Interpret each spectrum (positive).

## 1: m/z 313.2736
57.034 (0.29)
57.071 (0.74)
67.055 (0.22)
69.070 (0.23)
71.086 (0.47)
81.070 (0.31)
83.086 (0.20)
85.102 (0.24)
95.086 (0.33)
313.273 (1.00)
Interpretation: Lipid MG 16:0 (C19H38O4, [M+H-H2O]+); chains and positions are not fixed. Estimated probability 0.90. Retention time: 4 s.

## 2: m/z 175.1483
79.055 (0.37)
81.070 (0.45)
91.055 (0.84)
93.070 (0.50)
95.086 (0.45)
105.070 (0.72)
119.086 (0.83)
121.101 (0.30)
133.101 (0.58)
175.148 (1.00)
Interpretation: Precursor ion composition C13H19+; no structure assigned. Retention time: 5 s.

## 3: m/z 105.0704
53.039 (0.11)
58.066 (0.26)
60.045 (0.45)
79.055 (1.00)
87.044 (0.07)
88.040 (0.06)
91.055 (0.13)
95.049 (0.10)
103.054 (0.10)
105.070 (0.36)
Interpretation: Ion formula C8H9+; adduct and structure open. May be an in-source fragment. Estimated probability 0.92. Retention time: 7 s.

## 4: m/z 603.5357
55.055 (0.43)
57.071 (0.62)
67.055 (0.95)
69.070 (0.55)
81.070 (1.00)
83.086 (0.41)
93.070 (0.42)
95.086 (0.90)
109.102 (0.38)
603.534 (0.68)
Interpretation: Ion C39H71O4+, likely [M+H-H2O]+ of C39H72O5; structure open. Likely class: Glycerolipids. Estimated probability 0.90. Retention time: 10 s.

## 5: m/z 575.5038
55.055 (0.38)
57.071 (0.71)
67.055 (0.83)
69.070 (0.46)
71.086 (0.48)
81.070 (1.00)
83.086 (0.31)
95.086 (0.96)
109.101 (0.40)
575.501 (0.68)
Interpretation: Not annotated. Retention time: 10 s.

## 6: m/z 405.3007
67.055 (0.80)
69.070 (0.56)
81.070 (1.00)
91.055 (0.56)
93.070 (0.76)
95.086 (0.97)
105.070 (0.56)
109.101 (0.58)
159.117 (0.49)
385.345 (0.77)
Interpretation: Ion formula C25H41O4+; adduct and structure open. Estimated probability 0.92. Retention time: 11 s.

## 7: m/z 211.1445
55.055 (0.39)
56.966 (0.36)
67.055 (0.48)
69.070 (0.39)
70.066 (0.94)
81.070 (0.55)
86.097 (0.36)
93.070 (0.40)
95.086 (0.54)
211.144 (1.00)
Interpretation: Ion formula C11H19N2O2+; adduct and structure open. Estimated probability 0.99. Retention time: 19 s.

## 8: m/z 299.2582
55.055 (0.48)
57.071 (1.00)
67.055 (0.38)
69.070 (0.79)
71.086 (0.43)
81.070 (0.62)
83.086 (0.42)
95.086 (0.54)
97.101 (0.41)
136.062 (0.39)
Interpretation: Ion formula C18H35O3+; adduct and structure open. Estimated probability 0.99. Retention time: 32 s.

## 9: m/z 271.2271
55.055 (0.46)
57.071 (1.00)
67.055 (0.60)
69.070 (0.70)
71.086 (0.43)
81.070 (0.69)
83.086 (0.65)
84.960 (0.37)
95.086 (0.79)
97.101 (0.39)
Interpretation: Ion formula C16H31O3+; adduct and structure open. Estimated probability 0.99. Retention time: 63 s.

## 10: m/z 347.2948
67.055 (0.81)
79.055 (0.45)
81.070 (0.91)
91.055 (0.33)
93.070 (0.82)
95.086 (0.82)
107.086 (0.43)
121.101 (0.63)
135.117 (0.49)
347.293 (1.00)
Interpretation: Unassigned. Retention time: 63 s.

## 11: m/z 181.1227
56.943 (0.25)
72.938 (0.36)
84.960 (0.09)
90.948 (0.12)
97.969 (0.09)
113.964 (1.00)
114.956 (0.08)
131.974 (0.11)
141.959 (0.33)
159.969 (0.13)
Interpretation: No annotation. Retention time: 77 s.

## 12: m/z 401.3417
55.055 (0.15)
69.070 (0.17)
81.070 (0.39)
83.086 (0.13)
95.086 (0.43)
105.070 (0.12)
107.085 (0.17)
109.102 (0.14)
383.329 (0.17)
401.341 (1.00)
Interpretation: Tentative: 7-Oxocholesterol (C27H44O2, [M+H]+), CC(C)CCCC(C)C1CCC2C3C(=O)C=C4CC(O)CCC4(C)C3CCC12C, or a close isomer. Class: Steroids and steroid derivatives. Retention time: 85 s.

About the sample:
Mass spectrometer: Q Exactive Plus
Run details: run type: blank; method: C8 reverse phase, positive mode ddMS2, Q Exactive Plus
Title: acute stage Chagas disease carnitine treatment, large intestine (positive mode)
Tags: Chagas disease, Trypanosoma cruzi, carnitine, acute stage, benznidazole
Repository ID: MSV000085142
